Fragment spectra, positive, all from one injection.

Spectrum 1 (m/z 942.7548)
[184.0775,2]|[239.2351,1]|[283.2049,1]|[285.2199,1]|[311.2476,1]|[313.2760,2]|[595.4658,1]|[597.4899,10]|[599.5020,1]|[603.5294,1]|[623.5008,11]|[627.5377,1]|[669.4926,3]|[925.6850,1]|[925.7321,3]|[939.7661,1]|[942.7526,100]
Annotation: triacylglycerol; TG 58:11; C61H96O6; [M+NH4]+. Only the total of carbons and double bonds is known. Eluted at 9.9 min.
Peak formulas, by exact mass: 283.2049 C20H27O+; 313.2760 C19H37O3+; 597.4899 C39H65O4+; 599.5020 C39H67O4+; 623.5008 C41H67O4+; 627.5377 C41H71O4+; 669.4926 C45H65O4+; 925.7321 C61H97O6+ loss of NH3; 942.7526 C61H100NO6+ (precursor)

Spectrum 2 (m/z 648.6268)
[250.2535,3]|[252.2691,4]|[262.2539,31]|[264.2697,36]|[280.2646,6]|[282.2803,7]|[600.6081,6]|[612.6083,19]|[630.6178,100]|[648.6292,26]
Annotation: Cer 42:2;O2, C42H81NO3, [M+H]+; ceramide by its class-specific fragments. Eluted at 8.5 min.
Peak formulas, by exact mass: 252.2691 C17H34N+; 262.2539 C18H32N+; 264.2697 C18H34N+; 280.2646 C18H34NO+; 282.2803 C18H36NO+; 600.6081 C41H78NO+ loss of CH4O2; 612.6083 C42H78NO+ loss of 2 H2O; 630.6178 C42H80NO2+ loss of H2O; 648.6292 C42H82NO3+ (precursor)

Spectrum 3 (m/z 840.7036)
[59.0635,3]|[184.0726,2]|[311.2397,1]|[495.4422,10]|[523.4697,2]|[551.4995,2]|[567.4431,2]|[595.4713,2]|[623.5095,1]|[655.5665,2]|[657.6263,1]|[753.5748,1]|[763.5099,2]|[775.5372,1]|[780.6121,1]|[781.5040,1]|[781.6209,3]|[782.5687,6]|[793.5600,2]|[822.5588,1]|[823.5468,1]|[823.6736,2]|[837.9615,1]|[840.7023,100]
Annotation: Level 4: C53H94NO6+. Eluted at 9.8 min.
Peak formulas, by exact mass: 311.2397 C22H31O+; 495.4422 C31H59O4+; 567.4431 C37H59O4+; 595.4713 C39H63O4+; 623.5095 C41H67O4+; 655.5665 C43H75O4+; 840.7023 C53H94NO6+ (precursor)

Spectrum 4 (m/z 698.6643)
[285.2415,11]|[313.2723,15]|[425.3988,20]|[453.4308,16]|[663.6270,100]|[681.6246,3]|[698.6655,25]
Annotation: Best ion formula, uncertain: C43H88NO5+. Eluted at 9.6 min.
Peak formulas, by exact mass: 285.2415 C17H33O3+; 425.3988 C27H53O3+; 453.4308 C29H57O3+; 663.6270 C43H83O4+ loss of H2O + NH3; 698.6655 C43H88NO5+ (precursor)

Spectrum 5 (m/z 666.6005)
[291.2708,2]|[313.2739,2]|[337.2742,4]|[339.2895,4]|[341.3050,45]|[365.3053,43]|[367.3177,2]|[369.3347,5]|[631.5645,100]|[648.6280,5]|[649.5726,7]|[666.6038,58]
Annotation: [M+NH4]+ of DG 18:0_20:2, C41H76O5 (rule-based lipid annotation). Double-bond positions are not determined. Eluted at 8.5 min.
Peak formulas, by exact mass: 341.3050 C21H41O3+; 365.3053 C23H41O3+; 369.3347 C23H45O3+; 631.5645 C41H75O4+ loss of H2O + NH3; 666.6038 C41H80NO5+ (precursor)

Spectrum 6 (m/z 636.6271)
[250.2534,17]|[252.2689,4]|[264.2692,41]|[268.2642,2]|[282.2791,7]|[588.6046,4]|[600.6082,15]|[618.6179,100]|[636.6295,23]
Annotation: Fragments are those of a ceramide. Mass fits Cer 41:1;O2, C41H81NO3, as [M+H]+. Eluted at 8.7 min.
Peak formulas, by exact mass: 250.2534 C17H32N+; 252.2689 C17H34N+; 264.2692 C18H34N+; 282.2791 C18H36NO+; 600.6082 C41H78NO+ loss of 2 H2O; 618.6179 C41H80NO2+ loss of H2O; 636.6295 C41H82NO3+ (precursor)

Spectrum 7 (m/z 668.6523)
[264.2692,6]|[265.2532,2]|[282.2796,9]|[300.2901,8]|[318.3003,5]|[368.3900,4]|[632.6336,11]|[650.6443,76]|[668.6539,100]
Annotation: Ion C42H86NO4+, likely [M+H]+ of C42H85NO4; structure open. Likely class: Sphingolipids. Estimated probability 0.98. Eluted at 8.6 min.
Peak formulas, by exact mass: 264.2692 C18H34N+; 282.2796 C18H36NO+; 300.2901 C18H38NO2+; 318.3003 C18H40NO3+; 368.3900 C24H50NO+; 632.6336 C42H82NO2+ loss of 2 H2O; 650.6443 C42H84NO3+ loss of H2O; 668.6539 C42H86NO4+ (precursor)

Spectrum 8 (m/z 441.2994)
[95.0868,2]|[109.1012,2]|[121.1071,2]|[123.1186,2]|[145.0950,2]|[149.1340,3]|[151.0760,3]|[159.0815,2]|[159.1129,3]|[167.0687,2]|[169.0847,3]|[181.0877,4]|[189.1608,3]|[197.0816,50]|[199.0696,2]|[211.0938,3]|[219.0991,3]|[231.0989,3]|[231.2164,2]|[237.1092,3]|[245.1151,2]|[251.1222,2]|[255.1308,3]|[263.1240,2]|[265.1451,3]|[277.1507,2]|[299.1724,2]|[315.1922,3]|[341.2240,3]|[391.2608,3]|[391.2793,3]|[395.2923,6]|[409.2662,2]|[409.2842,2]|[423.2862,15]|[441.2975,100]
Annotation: No annotation. Eluted at 9.5 min.

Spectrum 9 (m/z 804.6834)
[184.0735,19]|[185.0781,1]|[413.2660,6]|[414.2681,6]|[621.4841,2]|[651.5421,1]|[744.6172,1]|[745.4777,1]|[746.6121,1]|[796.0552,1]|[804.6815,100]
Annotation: Lipid: PC O-38:0 (C46H94NO7P, [M+H]+). Eluted at 9.2 min.
Peak formulas, by exact mass: 413.2660 C19H42O7P+; 621.4841 C34H70O7P+; 746.6121 C42H85NO7P+ loss of C4H10; 804.6815 C46H95NO7P+ (precursor)

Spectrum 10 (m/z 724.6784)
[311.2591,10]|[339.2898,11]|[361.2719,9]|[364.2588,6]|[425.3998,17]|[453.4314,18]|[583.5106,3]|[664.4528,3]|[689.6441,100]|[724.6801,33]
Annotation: Ion C45H90NO5+, likely [M+NH4]+ of C45H86O5; structure open. Likely class: Glycerolipids. Estimated probability 0.95. Eluted at 9.7 min.
Peak formulas, by exact mass: 311.2591 C19H35O3+; 339.2898 C21H39O3+; 425.3998 C27H53O3+; 453.4314 C29H57O3+; 689.6441 C45H85O4+ loss of H2O + NH3; 724.6801 C45H90NO5+ (precursor)

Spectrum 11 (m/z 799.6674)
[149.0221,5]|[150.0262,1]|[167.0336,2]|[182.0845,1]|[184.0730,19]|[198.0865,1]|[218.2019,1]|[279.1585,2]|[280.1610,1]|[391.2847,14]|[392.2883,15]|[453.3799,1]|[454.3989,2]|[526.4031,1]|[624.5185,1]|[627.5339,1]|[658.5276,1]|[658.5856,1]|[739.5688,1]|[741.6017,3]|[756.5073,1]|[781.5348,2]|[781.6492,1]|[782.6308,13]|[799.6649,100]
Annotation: [M+H]+ of SM 41:2;O2, C46H91N2O6P (rule-based lipid annotation). Only the total of carbons and double bonds is known. Eluted at 9.2 min.

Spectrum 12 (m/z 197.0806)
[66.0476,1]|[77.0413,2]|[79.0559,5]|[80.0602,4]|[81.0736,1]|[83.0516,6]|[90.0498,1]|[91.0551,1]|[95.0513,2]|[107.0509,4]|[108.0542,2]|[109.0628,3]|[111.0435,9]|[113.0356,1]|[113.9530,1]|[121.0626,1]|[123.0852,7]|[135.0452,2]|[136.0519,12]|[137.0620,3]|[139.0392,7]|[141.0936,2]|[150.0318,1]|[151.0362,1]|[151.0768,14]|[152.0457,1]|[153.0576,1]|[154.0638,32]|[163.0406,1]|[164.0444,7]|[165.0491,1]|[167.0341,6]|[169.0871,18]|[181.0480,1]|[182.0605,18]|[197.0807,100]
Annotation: Ion C10H13O4+, likely [M+H]+ of C10H12O4; structure open. Estimated probability 0.95. Eluted at 9.5 min.
Peak formulas, by exact mass: 111.0435 C6H7O2+ loss of C4H6O2; 135.0452 C8H7O2+ loss of C2H6O2; 136.0519 C8H8O2+•; 139.0392 C7H7O3+ loss of C3H6O; 151.0768 C9H11O2+ loss of CH2O2; 154.0638 C8H10O3+•; 163.0406 C9H7O3+ loss of CH6O; 167.0341 C8H7O4+ loss of C2H6; 169.0871 C9H13O3+ loss of CO; 197.0807 C10H13O4+ (precursor)
Ranked candidates for C10H12O4 [M+H]+: 2,6-dimethoxy-3,5-dimethylcyclohexa-2,5-diene-1,4-dione, COC1=C(C)C(=O)C(C)=C(OC)C1=O 0.07; Aurantiogliocladin, COC1=C(OC)C(=O)C(C)=C(C)C1=O 0.05; 4,5-dimethoxy-3,6-dimethylcyclohexa-3,5-diene-1,2-dione, COC1=C(C)C(=O)C(=O)C(C)=C1OC 0.04; other 0.84

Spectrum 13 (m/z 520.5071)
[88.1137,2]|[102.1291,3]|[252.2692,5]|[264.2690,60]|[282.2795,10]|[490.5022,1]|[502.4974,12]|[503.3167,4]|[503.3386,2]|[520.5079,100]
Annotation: Head-group and chain ions give ceramide: Cer 18:1;O2/16:0, C34H67NO3, [M+H-H2O]+. Eluted at 9.7 min.
Peak formulas, by exact mass: 102.1291 C6H16N+; 252.2692 C17H34N+; 264.2690 C18H34N+; 282.2795 C18H36NO+; 502.4974 C34H64NO+ loss of H2O; 520.5079 C34H66NO2+ (precursor)

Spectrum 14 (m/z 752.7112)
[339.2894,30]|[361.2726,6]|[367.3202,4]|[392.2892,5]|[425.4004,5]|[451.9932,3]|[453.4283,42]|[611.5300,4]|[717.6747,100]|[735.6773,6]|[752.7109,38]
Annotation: Lipid: DG 18:1_26:0 (C47H90O5, [M+NH4]+). Eluted at 9.9 min.
Peak formulas, by exact mass: 339.2894 C21H39O3+; 361.2726 C23H37O3+; 425.4004 C27H53O3+; 453.4283 C29H57O3+; 717.6747 C47H89O4+ loss of H2O + NH3; 752.7109 C47H94NO5+ (precursor)

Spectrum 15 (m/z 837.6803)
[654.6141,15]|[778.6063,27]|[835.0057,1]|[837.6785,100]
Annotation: Lipid SM 42:1;O2 (C47H95N2O6P, [M+Na]+); chains and positions are not fixed. Estimated probability 0.94. Eluted at 8.5 min.
Peak formulas, by exact mass: 778.6063 C44H86NNaO6P+ loss of C3H9N; 837.6785 C47H95N2NaO6P+ (precursor)

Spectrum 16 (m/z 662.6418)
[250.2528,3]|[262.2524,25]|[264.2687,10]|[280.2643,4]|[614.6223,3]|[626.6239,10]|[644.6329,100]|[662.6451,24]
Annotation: Ion C43H84NO3+, likely [M+H]+ of C43H83NO3; structure open. Estimated probability 0.98. Eluted at 8.7 min.
Peak formulas, by exact mass: 262.2524 C18H32N+; 264.2687 C18H34N+; 626.6239 C43H80NO+ loss of 2 H2O; 644.6329 C43H82NO2+ loss of H2O; 662.6451 C43H84NO3+ (precursor)

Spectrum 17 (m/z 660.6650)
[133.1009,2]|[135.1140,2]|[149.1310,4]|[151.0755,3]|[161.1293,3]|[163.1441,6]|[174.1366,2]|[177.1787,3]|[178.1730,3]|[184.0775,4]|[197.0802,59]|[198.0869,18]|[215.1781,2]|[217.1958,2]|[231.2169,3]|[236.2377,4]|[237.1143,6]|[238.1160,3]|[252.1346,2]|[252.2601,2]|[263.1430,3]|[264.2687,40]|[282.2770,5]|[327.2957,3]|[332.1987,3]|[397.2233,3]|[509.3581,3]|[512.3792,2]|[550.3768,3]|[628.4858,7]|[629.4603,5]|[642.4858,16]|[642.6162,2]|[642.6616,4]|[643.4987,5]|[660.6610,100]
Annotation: Fragments are those of a ceramide. Mass fits Cer 18:1;O2/26:0, C44H87NO3, as [M+H-H2O]+. Eluted at 9.3 min.
Peak formulas, by exact mass: 151.0755 C9H11O2+; 236.2377 C16H30N+; 264.2687 C18H34N+; 660.6610 C44H86NO2+ (precursor)

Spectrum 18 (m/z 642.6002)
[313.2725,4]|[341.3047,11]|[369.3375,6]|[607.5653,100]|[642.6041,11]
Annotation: Best ion formula, uncertain: C39H80NO5+. Eluted at 8.9 min.
Peak formulas, by exact mass: 313.2725 C19H37O3+; 341.3047 C21H41O3+; 369.3375 C23H45O3+; 607.5653 C39H75O4+ loss of H2O + NH3; 642.6041 C39H80NO5+ (precursor)

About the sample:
Organism or sample type: Mus musculus
Health: control
Material: kidney
Genotype: db/m
Enos background: +/+
Data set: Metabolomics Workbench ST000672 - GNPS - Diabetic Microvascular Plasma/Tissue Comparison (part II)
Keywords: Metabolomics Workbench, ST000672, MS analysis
